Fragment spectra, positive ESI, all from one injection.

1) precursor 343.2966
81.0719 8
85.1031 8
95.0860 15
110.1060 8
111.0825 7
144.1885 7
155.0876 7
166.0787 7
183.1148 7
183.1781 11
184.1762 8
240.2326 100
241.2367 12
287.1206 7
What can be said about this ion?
Composition C19H39N2O3+; not identified further. Estimated probability 0.98. Elutes at 5.1 min.

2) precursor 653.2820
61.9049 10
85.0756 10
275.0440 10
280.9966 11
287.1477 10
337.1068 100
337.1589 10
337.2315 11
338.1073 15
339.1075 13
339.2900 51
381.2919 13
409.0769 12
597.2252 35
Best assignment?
Assigned ions: 597.2252 C32H32F3N2O6+, 85.0756 C4H9N2+. Best formula C36H39F3N2O6 as [M+H]+; not identified further. Elutes at 8.6 min.

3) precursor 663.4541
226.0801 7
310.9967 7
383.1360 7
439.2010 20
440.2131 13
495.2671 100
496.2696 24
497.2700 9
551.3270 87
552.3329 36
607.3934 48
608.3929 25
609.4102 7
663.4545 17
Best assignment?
Level 3: C42H63O4P | [M+H]+ | Tris(2,4-di-tert-butylphenyl)phosphate or isomer | CC(C)(C)c1ccc(OP(=O)(Oc2ccc(C(C)(C)C)cc2C(C)(C)C)Oc2ccc(C(C)(C)C)cc2C(C)(C)C)c(C(C)(C)C)c1. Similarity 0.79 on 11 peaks. Elutes at 11.1 min.

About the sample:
Organism: Porites
Mass spectrometer: maXis
Study design: Coral (Porites) samples were collected to allow 3D visualization of the coral metabolome.
Material: coral tissue
Study: 3D Coral Metabolomics
